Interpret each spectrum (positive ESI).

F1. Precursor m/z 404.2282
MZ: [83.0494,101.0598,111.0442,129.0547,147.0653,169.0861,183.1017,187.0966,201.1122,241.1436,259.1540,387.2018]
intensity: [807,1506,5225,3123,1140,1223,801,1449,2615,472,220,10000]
ion: ["C5H7O+","C5H9O2+","C6H7O2+","C6H9O3+","C6H11O4+","C9H13O3+","C10H15O3+","C9H15O4+","C10H17O4+","C13H21O4+",null,"C19H31O8+ (loss of NH3)"]
-> Likely formula C19H30O8 ([M+NH4]+, ion C19H34NO8+). Estimated probability 0.98. Retention 9.3 min.

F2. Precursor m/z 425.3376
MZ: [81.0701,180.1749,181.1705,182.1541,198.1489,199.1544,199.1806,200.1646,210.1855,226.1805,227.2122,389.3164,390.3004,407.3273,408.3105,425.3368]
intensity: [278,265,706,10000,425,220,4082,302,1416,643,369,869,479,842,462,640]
ion: [null,null,"C11H21N2+","C11H20NO+","C11H20NO2+",null,"C11H23N2O+",null,"C13H24NO+","C13H24NO2+",null,"C24H41N2O2+ (loss of 2 H2O)","C24H40NO3+ (loss of H2O + NH3)","C24H43N2O3+ (loss of H2O)","C24H42NO4+ (loss of NH3)","C24H45N2O4+ (precursor)"]
-> The ion is C24H45N2O4+. Estimated probability 0.96. Retention 9.3 min.

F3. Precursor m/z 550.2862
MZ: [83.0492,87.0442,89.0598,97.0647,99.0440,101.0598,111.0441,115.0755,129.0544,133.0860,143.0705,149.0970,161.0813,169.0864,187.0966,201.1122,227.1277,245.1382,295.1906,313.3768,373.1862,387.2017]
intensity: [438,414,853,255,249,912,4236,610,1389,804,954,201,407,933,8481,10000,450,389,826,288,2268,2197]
ion: ["C5H7O+","C4H7O2+","C4H9O2+",null,null,"C5H9O2+","C6H7O2+","C6H11O2+","C6H9O3+",null,"C7H11O3+",null,"C7H13O4+","C9H13O3+","C9H15O4+","C10H17O4+","C12H19O4+",null,"C17H27O4+",null,"C18H29O8+","C19H31O8+"]
-> Likely formula C25H40O12 ([M+NH4]+, ion C25H44NO12+). Estimated probability 0.98. Retention 9.3 min.

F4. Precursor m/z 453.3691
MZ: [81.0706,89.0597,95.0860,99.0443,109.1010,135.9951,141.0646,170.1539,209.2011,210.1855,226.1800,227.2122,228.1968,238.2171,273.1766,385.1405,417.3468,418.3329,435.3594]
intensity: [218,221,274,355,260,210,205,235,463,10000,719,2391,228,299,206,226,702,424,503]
ion: [null,null,null,null,null,null,null,null,"C13H25N2+","C13H24NO+","C13H24NO2+","C13H27N2O+",null,null,null,null,"C26H45N2O2+ (loss of 2 H2O)","C26H44NO3+ (loss of H2O + NH3)","C26H47N2O3+ (loss of H2O)"]
-> Ion formula probably C26H49N2O4+. Estimated probability 0.85. Retention 9.3 min.

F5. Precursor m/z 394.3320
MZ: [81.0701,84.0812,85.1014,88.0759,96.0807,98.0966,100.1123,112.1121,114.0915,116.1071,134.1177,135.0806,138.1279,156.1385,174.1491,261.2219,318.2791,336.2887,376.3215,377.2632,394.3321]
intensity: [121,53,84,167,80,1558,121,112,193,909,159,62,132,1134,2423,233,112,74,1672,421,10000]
ion: ["C6H9+",null,null,"C4H10NO+",null,"C6H12N+","C6H14N+","C7H14N+","C6H12NO+","C6H14NO+","C6H16NO2+",null,"C9H16N+","C9H18NO+","C9H20NO2+","C18H29O+","C21H36NO+ (loss of C3H8O2)",null,"C24H42NO2+ (loss of H2O)",null,"C24H44NO3+ (precursor)"]
-> The ion is C24H44NO3+. Estimated probability 0.99. Retention 9.3 min.

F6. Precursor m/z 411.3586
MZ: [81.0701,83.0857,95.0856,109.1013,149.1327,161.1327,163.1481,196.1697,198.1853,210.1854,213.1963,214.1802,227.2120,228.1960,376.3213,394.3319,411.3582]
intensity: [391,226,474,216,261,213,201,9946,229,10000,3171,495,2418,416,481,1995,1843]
ion: [null,null,"C7H11+",null,null,null,null,"C12H22NO+",null,"C13H24NO+","C12H25N2O+","C12H24NO2+","C13H27N2O+","C13H26NO2+","C24H42NO2+ (loss of H2O + NH3)","C24H44NO3+ (loss of NH3)","C24H47N2O3+ (precursor)"]
-> The ion is C24H47N2O3+. Estimated probability 0.90. Retention 9.4 min.

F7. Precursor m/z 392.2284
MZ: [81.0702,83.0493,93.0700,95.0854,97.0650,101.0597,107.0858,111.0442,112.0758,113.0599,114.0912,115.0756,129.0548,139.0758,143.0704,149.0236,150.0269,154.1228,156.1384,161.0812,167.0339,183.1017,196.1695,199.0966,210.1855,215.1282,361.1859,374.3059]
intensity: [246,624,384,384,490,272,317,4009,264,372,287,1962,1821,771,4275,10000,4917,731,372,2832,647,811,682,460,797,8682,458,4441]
ion: [null,"C5H7O+",null,null,"C6H9O+",null,null,"C6H7O2+",null,null,null,"C6H11O2+","C6H9O3+","C8H11O2+","C7H11O3+","C8H5O3+",null,"C9H16NO+",null,"C7H13O4+","C8H7O4+","C10H15O3+","C12H22NO+","C10H15O4+","C13H24NO+","C11H19O4+","C17H29O8+ (loss of CH5N)",null]
-> Likely formula C18H30O8 ([M+NH4]+, ion C18H34NO8+). Estimated probability 0.96. Retention 9.4 min.
Candidates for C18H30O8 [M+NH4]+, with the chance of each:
  COC(=O)CCCCC(=O)OCCCCOC(=O)CCCCC(=O)OC: 0.23
  something else: 0.77

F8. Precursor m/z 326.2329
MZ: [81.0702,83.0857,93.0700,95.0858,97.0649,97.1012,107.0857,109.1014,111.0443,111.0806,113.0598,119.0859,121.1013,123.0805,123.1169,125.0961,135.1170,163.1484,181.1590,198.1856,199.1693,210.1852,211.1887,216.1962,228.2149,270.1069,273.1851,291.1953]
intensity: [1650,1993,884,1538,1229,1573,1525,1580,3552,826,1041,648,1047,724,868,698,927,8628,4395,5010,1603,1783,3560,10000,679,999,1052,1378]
ion: ["C6H9+","C6H11+","C7H9+","C7H11+","C6H9O+","C7H13+","C8H11+","C8H13+","C6H7O2+","C7H11O+","C6H9O2+","C9H11+","C9H13+","C8H11O+","C9H15+","C8H13O+","C10H15+","C12H19+","C12H21O+","C12H24NO+","C12H23O2+","C13H24NO+",null,"C12H26NO2+",null,null,"C18H25O2+ (loss of 2 H2O + NH3)","C18H27O3+ (loss of H2O + NH3)"]
-> The ion is C18H32NO4+. Estimated probability 0.98. Retention 9.4 min.

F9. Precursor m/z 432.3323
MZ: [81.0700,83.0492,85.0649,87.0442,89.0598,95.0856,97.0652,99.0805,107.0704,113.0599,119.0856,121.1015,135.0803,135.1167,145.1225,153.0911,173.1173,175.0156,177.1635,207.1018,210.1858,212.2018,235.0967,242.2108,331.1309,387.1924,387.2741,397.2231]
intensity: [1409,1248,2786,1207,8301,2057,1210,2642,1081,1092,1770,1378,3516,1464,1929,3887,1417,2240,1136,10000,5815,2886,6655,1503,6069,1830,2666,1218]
ion: ["C6H9+","C5H7O+","C5H9O+","C4H7O2+",null,"C7H11+","C6H9O+","C6H11O+","C4H11O3+","C6H9O2+","C9H11+","C9H13+","C9H11O+","C10H15+","C8H17O2+","C9H13O2+","C9H17O3+",null,"C13H21+","C12H15O3+","C13H24NO+","C13H26NO+",null,"C14H28NO2+",null,null,"C21H39O6+ (loss of C2H7N)",null]
-> Ion formula probably C23H46NO6+. Estimated probability 0.57. Retention 9.4 min.

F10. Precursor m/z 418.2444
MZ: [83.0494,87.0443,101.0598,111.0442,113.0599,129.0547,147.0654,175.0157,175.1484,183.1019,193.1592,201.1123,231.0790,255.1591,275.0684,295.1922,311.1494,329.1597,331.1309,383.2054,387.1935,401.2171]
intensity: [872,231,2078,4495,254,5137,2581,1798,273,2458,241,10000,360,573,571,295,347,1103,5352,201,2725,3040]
ion: ["C5H7O+",null,"C5H9O2+","C6H7O2+",null,"C6H9O3+","C6H11O4+",null,null,"C10H15O3+",null,"C10H17O4+",null,"C14H23O4+",null,null,null,"C16H25O7+ (loss of C4H11NO)",null,null,null,"C20H33O8+ (loss of NH3)"]
-> The ion is C20H36NO8+. Estimated probability 0.91. Retention 9.4 min.

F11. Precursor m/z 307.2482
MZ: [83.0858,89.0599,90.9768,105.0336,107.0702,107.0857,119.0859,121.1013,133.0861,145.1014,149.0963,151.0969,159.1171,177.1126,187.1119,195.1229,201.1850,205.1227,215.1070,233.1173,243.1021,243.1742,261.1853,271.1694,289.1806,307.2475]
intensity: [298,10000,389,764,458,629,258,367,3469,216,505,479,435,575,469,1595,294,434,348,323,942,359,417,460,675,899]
ion: [null,"C4H9O2+",null,null,"C4H11O3+","C8H11+",null,null,null,null,"C10H13O+","C6H15O4+","C12H15+","C8H17O4+",null,"C8H19O5+",null,null,null,null,null,null,null,null,null,"C16H35O5+ (precursor)"]
-> The ion is C16H35O5+. Class: Organooxygen compounds. Estimated probability 1.00. Retention 9.4 min.

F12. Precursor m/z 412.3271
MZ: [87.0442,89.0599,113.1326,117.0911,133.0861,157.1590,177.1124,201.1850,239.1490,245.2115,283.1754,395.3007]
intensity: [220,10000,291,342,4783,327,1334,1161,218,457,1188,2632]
ion: [null,"C4H9O2+",null,null,null,null,"C8H17O4+","C12H25O2+",null,null,"C12H27O7+","C20H43O7+ (loss of NH3)"]
-> Likely formula C20H42O7 ([M+NH4]+, ion C20H46NO7+). Class: Organooxygen compounds. Estimated probability 0.99. Retention 9.5 min.
Candidates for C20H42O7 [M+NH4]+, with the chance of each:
  CCCCCCCCOCCOCCOCCOCCOCCOCCO: 0.38
  CCCCC(CC)COCCOCCOCCOCCOCCOCCO: 0.04
  something else: 0.58

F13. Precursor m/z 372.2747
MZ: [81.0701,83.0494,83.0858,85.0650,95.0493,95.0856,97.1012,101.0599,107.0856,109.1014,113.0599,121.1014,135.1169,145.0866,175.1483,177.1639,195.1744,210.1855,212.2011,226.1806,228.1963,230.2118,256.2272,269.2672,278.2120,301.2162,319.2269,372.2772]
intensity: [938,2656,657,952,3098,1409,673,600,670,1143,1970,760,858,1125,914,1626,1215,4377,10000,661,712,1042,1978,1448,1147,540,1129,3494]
ion: ["C6H9+","C5H7O+","C6H11+","C5H9O+","C6H7O+","C7H11+","C7H13+","C5H9O2+","C8H11+","C8H13+","C6H9O2+","C9H13+","C10H15+","C7H13O3+","C13H19+","C13H21+","C13H23O+","C13H24NO+","C13H26NO+","C13H24NO2+","C13H26NO2+","C13H28NO2+","C15H30NO2+",null,"C17H28NO2+ (loss of C3H10O3)","C20H29O2+ (loss of H9NO3)","C20H31O3+ (loss of 2 H2O + NH3)","C20H38NO5+ (precursor)"]
-> The ion is C20H38NO5+. Estimated probability 0.94. Retention 9.5 min.

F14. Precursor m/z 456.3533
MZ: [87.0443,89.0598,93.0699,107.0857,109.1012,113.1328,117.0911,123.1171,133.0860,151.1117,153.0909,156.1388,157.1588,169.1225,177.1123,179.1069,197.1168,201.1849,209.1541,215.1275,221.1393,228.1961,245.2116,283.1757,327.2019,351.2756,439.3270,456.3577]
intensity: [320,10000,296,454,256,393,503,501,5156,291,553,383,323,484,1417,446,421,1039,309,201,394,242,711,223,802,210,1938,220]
ion: [null,"C4H9O2+",null,"C8H11+",null,null,"C6H13O2+","C9H15+",null,null,"C9H13O2+",null,null,"C10H17O2+","C8H17O4+","C11H15O2+","C11H17O3+","C12H25O2+",null,null,null,null,"C14H29O3+",null,"C14H31O8+",null,"C22H47O8+ (loss of NH3)","C22H50NO8+ (precursor)"]
-> Likely formula C22H46O8 ([M+NH4]+, ion C22H50NO8+). Class: Organooxygen compounds. Estimated probability 0.98. Retention 9.5 min.
Candidates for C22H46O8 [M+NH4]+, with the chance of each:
  CCCCCCCCOCCOCCOCCOCCOCCOCCOCCO: 0.50
  CCCCC(CC)COCCOCCOCCOCCOCCOCCOCCO: 0.07
  something else: 0.43

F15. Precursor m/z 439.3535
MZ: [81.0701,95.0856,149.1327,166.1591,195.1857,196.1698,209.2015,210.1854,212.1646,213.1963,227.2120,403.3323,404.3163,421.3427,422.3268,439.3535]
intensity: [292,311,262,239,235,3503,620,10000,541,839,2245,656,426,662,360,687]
ion: [null,null,null,null,null,"C12H22NO+","C13H25N2+","C13H24NO+","C12H22NO2+","C12H25N2O+","C13H27N2O+","C25H43N2O2+ (loss of 2 H2O)","C25H42NO3+ (loss of H2O + NH3)","C25H45N2O3+ (loss of H2O)",null,"C25H47N2O4+ (precursor)"]
-> The ion is C25H47N2O4+. Estimated probability 0.94. Retention 9.5 min.

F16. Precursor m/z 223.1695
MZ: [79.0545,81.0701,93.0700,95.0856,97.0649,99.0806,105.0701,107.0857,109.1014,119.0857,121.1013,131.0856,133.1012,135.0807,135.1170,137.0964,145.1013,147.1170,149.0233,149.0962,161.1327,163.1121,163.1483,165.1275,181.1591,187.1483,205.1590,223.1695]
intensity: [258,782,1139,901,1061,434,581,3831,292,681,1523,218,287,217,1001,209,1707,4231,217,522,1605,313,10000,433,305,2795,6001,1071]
ion: [null,"C6H9+","C7H9+","C7H11+","C6H9O+","C6H11O+","C8H9+","C8H11+",null,"C9H11+","C9H13+",null,null,null,"C10H15+ (loss of C4H8O2)",null,"C11H13+ (loss of C3H10O2)","C11H15+ (loss of C3H8O2)",null,"C10H13O+ (loss of C4H10O)","C12H17+ (loss of C2H6O2)",null,"C12H19+ (loss of C2H4O2)","C11H17O+ (loss of C3H6O)",null,"C14H19+ (loss of 2 H2O)","C14H21O+ (loss of H2O)","C14H23O2+ (precursor)"]
-> The ion is C14H23O2+. Estimated probability 1.00. Retention 9.5 min.

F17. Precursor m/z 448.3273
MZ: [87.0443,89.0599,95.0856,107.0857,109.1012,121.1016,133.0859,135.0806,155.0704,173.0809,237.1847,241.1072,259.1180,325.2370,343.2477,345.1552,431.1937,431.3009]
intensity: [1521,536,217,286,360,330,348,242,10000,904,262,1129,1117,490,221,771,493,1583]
ion: ["C4H7O2+","C4H9O2+",null,null,null,null,null,null,"C8H11O3+","C8H13O4+",null,"C12H17O5+",null,null,null,null,null,"C23H43O7+ (loss of NH3)"]
-> Likely formula C23H42O7 ([M+NH4]+, ion C23H46NO7+). Estimated probability 0.92. Retention 9.5 min.

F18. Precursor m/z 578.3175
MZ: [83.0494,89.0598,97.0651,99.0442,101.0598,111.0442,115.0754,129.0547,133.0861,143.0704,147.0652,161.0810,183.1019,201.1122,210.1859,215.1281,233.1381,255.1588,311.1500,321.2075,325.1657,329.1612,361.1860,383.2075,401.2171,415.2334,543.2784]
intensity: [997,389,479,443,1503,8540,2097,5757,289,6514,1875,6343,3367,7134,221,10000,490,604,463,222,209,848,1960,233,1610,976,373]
ion: ["C5H7O+",null,"C6H9O+","C5H7O2+","C5H9O2+","C6H7O2+","C6H11O2+","C6H9O3+",null,"C7H11O3+","C6H11O4+","C7H13O4+","C10H15O3+","C10H17O4+",null,"C11H19O4+","C11H21O5+","C14H23O4+","C16H23O6+",null,null,null,"C17H29O8+",null,"C20H33O8+","C21H35O8+",null]
-> Likely formula C27H44O12 ([M+NH4]+, ion C27H48NO12+). Class: Carboxylic acids and derivatives. Estimated probability 0.97. Retention 9.5 min.
Candidates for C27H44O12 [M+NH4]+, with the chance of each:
  COC(=O)CCCCC(=O)OCCCCOC(=O)CCCCC(=O)OCCCCOC(=O)CCCCC(=O)O (in silico): 0.15
  something else: 0.85

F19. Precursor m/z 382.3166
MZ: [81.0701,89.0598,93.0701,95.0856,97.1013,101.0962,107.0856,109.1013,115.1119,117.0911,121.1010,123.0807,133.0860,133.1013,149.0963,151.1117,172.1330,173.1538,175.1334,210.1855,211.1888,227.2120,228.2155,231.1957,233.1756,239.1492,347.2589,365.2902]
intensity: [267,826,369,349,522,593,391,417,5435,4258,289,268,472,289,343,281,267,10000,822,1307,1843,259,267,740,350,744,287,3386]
ion: [null,"C4H9O2+",null,null,"C7H13+","C6H13O+",null,"C8H13+","C7H15O+","C6H13O2+",null,null,null,null,null,null,null,"C10H21O2+","C9H19O3+","C13H24NO+",null,null,null,null,null,"C10H23O6+",null,"C19H41O6+ (loss of NH3)"]
-> Likely formula C19H40O6 ([M+NH4]+, ion C19H44NO6+). Class: Organooxygen compounds. Estimated probability 0.94. Retention 9.6 min.
Candidates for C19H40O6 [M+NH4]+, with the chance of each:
  5,8,11,14-tetramethyl-4,7,10,13,16-pentaoxaicosan-2-ol, CCCCOCC(C)OCC(C)OCC(C)OCC(C)OCC(C)O: 0.47
  CCCCOC(C)COC(C)COC(C)COC(C)COC(C)CO: 0.11
  CC(C)COC(C)COC(C)COC(C)COC(C)COC(C)CO: 0.09
  something else: 0.33

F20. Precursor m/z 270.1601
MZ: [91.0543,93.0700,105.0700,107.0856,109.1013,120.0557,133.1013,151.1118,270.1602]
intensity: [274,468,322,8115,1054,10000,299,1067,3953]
ion: [null,"C7H9+",null,"C8H11+","C8H13+","C6H6N3+",null,"C10H15O+","C16H20N3O+ (precursor)"]
-> Likely formula C16H19N3O ([M+H]+, ion C16H20N3O+). Estimated probability 0.82. Retention 9.6 min.

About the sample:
Source given for the study: Ocean Environmental Samples
Mass spectrometer: Q Exactive
Run details: method: Q Exactive
Project: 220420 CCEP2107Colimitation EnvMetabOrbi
Tags: Ocean
